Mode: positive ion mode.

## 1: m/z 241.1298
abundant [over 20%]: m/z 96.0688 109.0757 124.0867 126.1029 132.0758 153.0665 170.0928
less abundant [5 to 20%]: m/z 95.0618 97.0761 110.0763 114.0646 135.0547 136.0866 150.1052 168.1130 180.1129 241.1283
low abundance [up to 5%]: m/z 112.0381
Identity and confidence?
Putatively Anserine (C10H16N4O3, [M+H]+): Cn1cncc1CC(NC(=O)CCN)C(=O)O. Retention 0.3 min.
Assigned peaks: m/z 241.1283 C10H17N4O3+ precursor | m/z 180.1129 C9H14N3O+ (loss of CH3NO2) | m/z 170.0928 C7H12N3O2+ (loss of C3H5NO) | m/z 168.1130 C8H14N3O+ (loss of C2H3NO2) | m/z 153.0665 C7H9N2O2+ (loss of C3H8N2O) | m/z 135.0547 C7H7N2O+ (loss of C3H10N2O2) | m/z 126.1029 C6H12N3+ (loss of C4H5NO3) | m/z 124.0867 C6H10N3+ (loss of C4H7NO3) | m/z 109.0757 C6H9N2+ (loss of C4H8N2O3) | m/z 97.0761 C5H9N2+ (loss of C5H8N2O3)

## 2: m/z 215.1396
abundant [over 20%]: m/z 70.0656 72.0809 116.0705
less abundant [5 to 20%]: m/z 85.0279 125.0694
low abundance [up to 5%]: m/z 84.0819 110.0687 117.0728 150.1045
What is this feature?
Valylproline, C10H18N2O3, [M+H]+, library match (level 2). SMILES CC(C)C(N)C(=O)N1CCCC1C(=O)O. Belongs to Organic acids and derivatives / Carboxylic acids and derivatives. Retention 0.5 min.
Assigned peaks: m/z 116.0705 C5H10NO2+ (loss of C5H9NO) | m/z 72.0809 C4H10N+ valine immonium | m/z 70.0656 C4H8N+ pyrrolinium (proline/pyrrolidine immonium)

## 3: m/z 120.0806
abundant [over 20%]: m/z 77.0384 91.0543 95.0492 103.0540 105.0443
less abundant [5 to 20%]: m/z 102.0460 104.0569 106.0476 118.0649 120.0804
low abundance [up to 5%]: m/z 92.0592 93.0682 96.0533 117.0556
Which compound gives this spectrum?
Ion formula C8H10N+; adduct and structure open. Possibly formed in the source. Confidence 1.00. Retention 0.5 min.
Assigned peaks: m/z 120.0804 C8H10N+ precursor | m/z 103.0540 C8H7+ (loss of NH3) | m/z 91.0543 C7H7+ (loss of CH3N) | m/z 77.0384 C6H5+ (loss of C2H5N)

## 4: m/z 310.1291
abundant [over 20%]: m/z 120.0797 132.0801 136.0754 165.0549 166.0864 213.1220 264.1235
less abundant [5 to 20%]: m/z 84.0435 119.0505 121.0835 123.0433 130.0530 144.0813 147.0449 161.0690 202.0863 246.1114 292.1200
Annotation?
Ion formula C15H20NO6+; adduct and structure open. Likely class: Carboxylic acids and derivatives. Confidence 0.99. Retention 0.6 min.
Chance of each structure for C15H21NO7 [M+H-H2O]+: O=CC(NC(Cc1ccccc1)C(=O)O)C(O)C(O)C(O)CO 27% | other 73%
Assigned peaks: m/z 264.1235 C14H18NO4+ (loss of CH2O2) | m/z 246.1114 C14H16NO3+ (loss of CH2O2 + H2O) | m/z 202.0863 C12H12NO2+ (loss of C3H8O4) | m/z 166.0864 C9H12NO2+ (loss of C6H8O4) | m/z 165.0549 C9H9O3+ (loss of C6H11NO3) | m/z 147.0449 C9H7O2+ (loss of C6H13NO4) | m/z 144.0813 C10H10N+ (loss of C5H10O6) | m/z 136.0754 C8H10NO+ (loss of C7H10O5) | m/z 132.0801 C9H10N+ (loss of C6H10O6) | m/z 123.0433 C7H7O2+ (loss of C8H13NO4) | m/z 120.0797 C8H10N+ (loss of C7H10O6) | m/z 84.0435 C4H6NO+

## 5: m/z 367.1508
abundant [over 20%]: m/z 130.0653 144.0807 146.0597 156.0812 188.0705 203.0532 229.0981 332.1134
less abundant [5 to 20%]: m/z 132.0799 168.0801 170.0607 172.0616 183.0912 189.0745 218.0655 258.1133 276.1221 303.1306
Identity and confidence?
Tentative: 1-beta-D-Glucopyranosyl-L-tryptophan (C17H22N2O7, [M+H]+), NC(Cc1cn(C2OC(CO)C(O)C(O)C2O)c2ccccc12)C(=O)O, or a close isomer. Retention 0.9 min.
Assigned peaks: m/z 332.1134 C17H18NO6+ (loss of H2O + NH3) | m/z 276.1221 C15H18NO4+ (loss of C2H5NO3) | m/z 258.1133 C15H16NO3+ (loss of C2H7NO4) | m/z 218.0655 C8H12NO6+ (loss of C9H11NO) | m/z 188.0705 C11H10NO2+ (loss of C6H13NO5) | m/z 183.0912 C12H11N2+ (loss of C5H12O7) | m/z 170.0607 C11H8NO+ (loss of C6H15NO6) | m/z 168.0801 C12H10N+ (loss of C5H13NO7) | m/z 156.0812 C11H10N+ | m/z 146.0597 C9H8NO+ | m/z 144.0807 C10H10N+ | m/z 132.0799 C9H10N+ | m/z 130.0653 C9H8N+

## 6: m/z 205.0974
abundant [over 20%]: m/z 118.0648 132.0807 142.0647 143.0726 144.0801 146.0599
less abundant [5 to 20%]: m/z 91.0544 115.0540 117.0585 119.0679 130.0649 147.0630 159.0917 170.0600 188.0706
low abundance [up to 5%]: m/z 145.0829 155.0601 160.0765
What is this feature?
Putatively Tryptophan (C11H12N2O2, [M+H]+): NC(Cc1c[nH]c2ccccc12)C(=O)O. Compound class: Organoheterocyclic compounds / Indoles and derivatives. Retention 0.9 min.
Assigned peaks: m/z 188.0706 C11H10NO2+ (loss of NH3) | m/z 170.0600 C11H8NO+ (loss of H2O + NH3) | m/z 159.0917 C10H11N2+ tryptophan immonium | m/z 146.0599 C9H8NO+ (loss of C2H5NO) | m/z 144.0801 C10H10N+ (loss of CH3NO2) | m/z 143.0726 C10H9N+• | m/z 142.0647 C10H8N+ (loss of CH5NO2) | m/z 132.0807 C9H10N+ (loss of C2H3NO2) | m/z 130.0649 C9H8N+ indolylmethyl (quinolinium) | m/z 118.0648 C8H8N+ (loss of C3H5NO2) | m/z 115.0540 C9H7+ (loss of C2H6N2O2) | m/z 91.0544 C7H7+ (loss of C4H6N2O2)

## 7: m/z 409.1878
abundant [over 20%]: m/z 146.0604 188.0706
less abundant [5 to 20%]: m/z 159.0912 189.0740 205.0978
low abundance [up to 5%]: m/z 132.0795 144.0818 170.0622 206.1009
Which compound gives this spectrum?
Ion formula C22H25N4O4+; adduct and structure open. Likely class: Indoles and derivatives. Confidence 0.99. Retention 1.0 min.
Chance of each structure for C11H12N2O2 [2M+H]+: Tryptophan, NC(Cc1c[nH]c2ccccc12)C(=O)O 30% | other 70%
Assigned peaks: m/z 205.0978 C11H13N2O2+ | m/z 188.0706 C11H10NO2+ | m/z 159.0912 C10H11N2+ | m/z 146.0604 C9H8NO+

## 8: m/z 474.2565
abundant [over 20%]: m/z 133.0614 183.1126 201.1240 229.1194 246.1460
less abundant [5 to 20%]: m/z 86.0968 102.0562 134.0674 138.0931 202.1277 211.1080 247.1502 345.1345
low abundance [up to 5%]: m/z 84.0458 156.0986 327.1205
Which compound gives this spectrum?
Ion formula C20H36N5O8+; adduct and structure open. Confidence 0.99. Retention 1.1 min.
Assigned peaks: m/z 211.1080 C10H15N2O3+ | m/z 201.1240 C9H17N2O3+ | m/z 183.1126 C9H15N2O2+ | m/z 133.0614 C4H9N2O3+ | m/z 86.0968 C5H12N+

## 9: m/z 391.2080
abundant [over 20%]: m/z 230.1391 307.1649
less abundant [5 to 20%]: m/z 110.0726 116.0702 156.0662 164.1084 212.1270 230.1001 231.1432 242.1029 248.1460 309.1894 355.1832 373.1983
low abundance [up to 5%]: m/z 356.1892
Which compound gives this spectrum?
C17H31N2O8+; most likely C17H30N2O8 as [M+H]+. No structure assigned. Likely class: Carboxylic acids and derivatives. Confidence 0.91. Retention 1.1 min.
Chance of each structure for C17H30N2O8 [M+H]+: CC(C)CC(NCC(=O)C(O)C(O)C(O)CO)C(=O)N1CCCC1C(=O)O (in silico) 17% | CCC(C)C(NCC(=O)C(O)C(O)C(O)CO)C(=O)N1CCCC1C(=O)O (in silico) 3% | other 80%
Assigned peaks: m/z 309.1894 C14H29O7+ (loss of C3H2N2O) | m/z 307.1649 C16H23N2O4+ (loss of CH8O4) | m/z 242.1029 C11H16NO5+ (loss of C6H15NO3) | m/z 230.1391 C11H20NO4+ (loss of C6H11NO4) | m/z 212.1270 C11H18NO3+ (loss of C6H13NO5) | m/z 156.0662 C7H10NO3+ | m/z 116.0702 C5H10NO2+

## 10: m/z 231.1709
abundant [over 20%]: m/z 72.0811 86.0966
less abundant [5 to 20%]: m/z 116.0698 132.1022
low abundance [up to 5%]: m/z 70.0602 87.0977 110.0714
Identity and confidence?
C11H23N2O3+; most likely C11H22N2O3 as [M+H]+. No structure assigned. Confidence 0.97. Retention 1.2 min.
Assigned peaks: m/z 132.1022 C6H14NO2+ (loss of C5H9NO) | m/z 116.0698 C5H10NO2+ (loss of C6H13NO) | m/z 86.0966 C5H12N+ (loss of C6H11NO3) | m/z 72.0811 C4H10N+ (loss of C7H13NO3)

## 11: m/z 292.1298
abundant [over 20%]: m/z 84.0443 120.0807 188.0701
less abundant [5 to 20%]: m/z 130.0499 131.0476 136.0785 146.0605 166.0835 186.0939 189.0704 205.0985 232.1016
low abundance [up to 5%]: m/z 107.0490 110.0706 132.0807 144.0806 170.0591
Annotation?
Level 4: C14H17N3O4 | [M+H]+. Retention 1.6 min.
Assigned peaks: m/z 188.0701 C11H10NO2+ (loss of C3H8N2O2) | m/z 170.0591 C11H8NO+ (loss of C3H10N2O3) | m/z 146.0605 C9H8NO+ (loss of C5H10N2O3) | m/z 144.0806 C10H10N+ (loss of C4H8N2O4) | m/z 132.0807 C9H10N+ (loss of C5H8N2O4) | m/z 130.0499 C5H8NO3+ (loss of C9H10N2O) | m/z 120.0807 C8H10N+ (loss of C6H8N2O4) | m/z 110.0706 C5H8N3+ (loss of C9H10O4) | m/z 107.0490 C7H7O+ (loss of C7H11N3O3) | m/z 84.0443 C4H6NO+

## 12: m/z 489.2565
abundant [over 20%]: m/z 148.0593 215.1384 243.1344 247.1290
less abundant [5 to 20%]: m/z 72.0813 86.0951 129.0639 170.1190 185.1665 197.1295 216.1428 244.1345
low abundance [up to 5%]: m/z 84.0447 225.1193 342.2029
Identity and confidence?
C21H37N4O9+; most likely C21H36N4O9 as [M+H]+. No structure assigned. Likely class: Polypeptides. Confidence 0.96. Retention 1.7 min.
Chance of each structure for C21H36N4O9 [M+H]+: CC(C)CC(NC(=O)C(N)CCC(=O)O)C(=O)NC(C(=O)NC(CCC(=O)O)C(=O)O)C(C)C (in silico) 6% | CCC(C)C(NC(=O)C(N)CCC(=O)O)C(=O)NC(C(=O)NC(CCC(=O)O)C(=O)O)C(C)C (in silico) 4% | other 90%
Assigned peaks: m/z 342.2029 C16H28N3O5+ (loss of C5H9NO4) | m/z 247.1290 C10H19N2O5+ | m/z 243.1344 C11H19N2O4+ | m/z 225.1193 C6H17N4O5+ | m/z 215.1384 C10H19N2O3+ | m/z 84.0447 C4H6NO+ | m/z 72.0813 C4H10N+

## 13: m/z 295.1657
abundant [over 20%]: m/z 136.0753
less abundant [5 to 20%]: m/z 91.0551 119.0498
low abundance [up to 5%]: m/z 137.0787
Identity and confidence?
[M+H]+ of C15H22N2O4: H-Tyr-Leu-OH, CC(C)CC(NC(=O)C(N)Cc1ccc(O)cc1)C(=O)O, or an isomer much like it. Likely class: Carboxylic acids and derivatives. Confidence 0.95. Retention 2.1 min.
Chance of each structure for C15H22N2O4 [M+H]+: H-Tyr-Leu-OH, CC(C)CC(NC(=O)C(N)Cc1ccc(O)cc1)C(=O)O 41% | H-Tyr-Ile-OH, CCC(C)C(NC(=O)C(N)Cc1ccc(O)cc1)C(=O)O 9% | other 50%
Assigned peaks: m/z 136.0753 C8H10NO+ (loss of C7H13NO3) | m/z 119.0498 C8H7O+ (loss of C7H16N2O3) | m/z 91.0551 C7H7+

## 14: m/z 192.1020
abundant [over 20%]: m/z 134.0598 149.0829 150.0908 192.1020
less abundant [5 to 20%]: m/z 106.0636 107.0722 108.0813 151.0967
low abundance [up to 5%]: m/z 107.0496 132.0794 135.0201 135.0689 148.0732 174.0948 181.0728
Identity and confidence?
Ion formula C11H14NO2+; adduct and structure open. Confidence 1.00. Retention 2.7 min.
Assigned peaks: m/z 192.1020 C11H14NO2+ precursor | m/z 150.0908 C9H12NO+ (loss of C2H2O) | m/z 149.0829 C9H11NO+• | m/z 134.0598 C8H8NO+ (loss of C3H6O) | m/z 108.0813 C7H10N+ (loss of C4H4O2) | m/z 107.0722 C7H9N+• | m/z 107.0496 C7H7O+ (loss of C4H7NO)

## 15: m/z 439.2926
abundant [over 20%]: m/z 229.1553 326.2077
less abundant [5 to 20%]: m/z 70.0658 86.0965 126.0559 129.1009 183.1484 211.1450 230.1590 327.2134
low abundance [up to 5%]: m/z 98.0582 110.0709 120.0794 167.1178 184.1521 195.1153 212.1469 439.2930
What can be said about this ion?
C22H39N4O5+; most likely C22H38N4O5 as [M+H]+. No structure assigned. Likely class: Polypeptides. Confidence 0.96. Retention 3.8 min.
Chance of each structure for C22H38N4O5 [M+H]+: CC(C)CC(N)C(=O)N1CCCC1C(=O)N1CCCC1C(=O)NC(CC(C)C)C(=O)O 9% | CCC(C)C(N)C(=O)N1CCCC1C(=O)N1CCCC1C(=O)NC(CC(C)C)C(=O)O (in silico) 7% | CCC(C)C(NC(=O)C1CCCN1C(=O)C1CCCN1C(=O)C(N)CC(C)C)C(=O)O (in silico) 4% | CCC(C)C(N)C(=O)N1CCCC1C(=O)N1CCCC1C(=O)NC(C(=O)O)C(C)CC (in silico) 4% | other 76%
Assigned peaks: m/z 439.2930 C22H39N4O5+ precursor | m/z 326.2077 C16H28N3O4+ (loss of C6H11NO) | m/z 229.1553 C11H21N2O3+ | m/z 183.1484 C10H19N2O+ | m/z 167.1178 C9H15N2O+ | m/z 86.0965 C5H12N+ | m/z 70.0658 C4H8N+

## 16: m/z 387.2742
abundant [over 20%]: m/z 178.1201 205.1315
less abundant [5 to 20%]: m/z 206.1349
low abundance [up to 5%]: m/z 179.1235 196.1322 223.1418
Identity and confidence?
Ion formula C20H36N4NaO2+; adduct and structure open. Confidence 0.98. Retention 4.1 min.
Assigned peaks: m/z 205.1315 C10H18N2NaO+ (loss of C10H18N2O) | m/z 178.1201 C9H17NNaO+

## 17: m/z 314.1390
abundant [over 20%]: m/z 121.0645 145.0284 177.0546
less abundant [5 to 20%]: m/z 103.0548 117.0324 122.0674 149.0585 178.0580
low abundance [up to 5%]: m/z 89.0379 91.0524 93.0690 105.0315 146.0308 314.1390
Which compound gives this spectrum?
C18H19NO4, seen as [M+H]+. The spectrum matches feruloyltyramine, C(=Cc1ccc(O)c(OC)c1)C(O)=NCCc1ccc(O)cc1 (MSI level 2). A positional isomer or stereoisomer could give the same spectrum. Compound class: Phenols. Retention 4.3 min.
Assigned peaks: m/z 314.1390 C18H20NO4+ precursor | m/z 177.0546 C10H9O3+ (loss of C8H11NO) | m/z 145.0284 C9H5O2+ (loss of C9H15NO2) | m/z 121.0645 C8H9O+ (loss of C10H11NO3) | m/z 117.0324 C8H5O+ (loss of C10H15NO3) | m/z 103.0548 C8H7+ | m/z 93.0690 C7H9+ | m/z 89.0379 C7H5+

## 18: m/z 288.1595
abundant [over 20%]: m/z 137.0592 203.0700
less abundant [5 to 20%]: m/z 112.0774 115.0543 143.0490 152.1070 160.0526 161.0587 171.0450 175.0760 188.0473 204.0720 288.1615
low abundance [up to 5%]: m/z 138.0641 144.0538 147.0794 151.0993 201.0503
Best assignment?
Ion formula C17H22NO3+; adduct and structure open. Likely class: Phenols. Confidence 1.00. Retention 5.3 min.
Assigned peaks: m/z 288.1615 C17H22NO3+ precursor | m/z 203.0700 C12H11O3+ (loss of C5H11N) | m/z 175.0760 C11H11O2+ (loss of C6H11NO) | m/z 161.0587 C10H9O2+ (loss of C7H13NO) | m/z 152.1070 C9H14NO+ (loss of C8H8O2) | m/z 143.0490 C10H7O+ (loss of C7H15NO2) | m/z 137.0592 C8H9O2+ (loss of C9H13NO) | m/z 115.0543 C9H7+ (loss of C8H15NO3)

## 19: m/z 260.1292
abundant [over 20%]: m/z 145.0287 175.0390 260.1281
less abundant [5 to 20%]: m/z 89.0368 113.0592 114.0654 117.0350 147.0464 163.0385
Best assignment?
[M+H]+ of Ilepcimide (C15H17NO3); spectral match. O=C(C=Cc1ccc2c(c1)OCO2)N1CCCCC1 Regioisomers cannot be ruled out by MS2. Retention 5.5 min.
Assigned peaks: m/z 260.1281 C15H18NO3+ precursor | m/z 175.0390 C10H7O3+ (loss of C5H11N) | m/z 163.0385 C9H7O3+ caffeoyl acylium | m/z 145.0287 C9H5O2+ (loss of C6H13NO)

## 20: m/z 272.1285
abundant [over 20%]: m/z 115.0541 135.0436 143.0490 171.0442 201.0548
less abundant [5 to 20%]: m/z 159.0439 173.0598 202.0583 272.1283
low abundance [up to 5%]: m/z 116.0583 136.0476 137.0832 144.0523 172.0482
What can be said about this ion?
Piperyline, C16H17NO3, [M+H]+, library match (level 2). SMILES O=C(C=CC=Cc1ccc2c(c1)OCO2)N1CCCC1 Stereochemistry is not determined. Retention 5.6 min.
Assigned peaks: m/z 272.1283 C16H18NO3+ precursor | m/z 201.0548 C12H9O3+ (loss of C4H9N) | m/z 173.0598 C11H9O2+ (loss of C5H9NO) | m/z 171.0442 C11H7O2+ (loss of C5H11NO) | m/z 159.0439 C10H7O2+ (loss of C6H11NO) | m/z 143.0490 C10H7O+ (loss of C6H11NO2) | m/z 135.0436 C8H7O2+ (loss of C8H11NO) | m/z 115.0541 C9H7+ (loss of C7H11NO3)

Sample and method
Source given for the study: food metagenome
Instrument: maXis
Study design: Untargeted metabolomics of a plate of diverse complex foods from the Global FoodOmics project, extracted with ethanol. The runs cover many different foods with no controlled comparison, plus solvent blanks and a standard mix.
Preparation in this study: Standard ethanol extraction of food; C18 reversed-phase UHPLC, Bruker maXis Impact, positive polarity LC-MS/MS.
Extract: ethanol
Method: C18 RP-UHPLC, maXis Impact, positive LC-MS/MS
Material: Bagel
Project: GFOP - Food - Plate13 complex
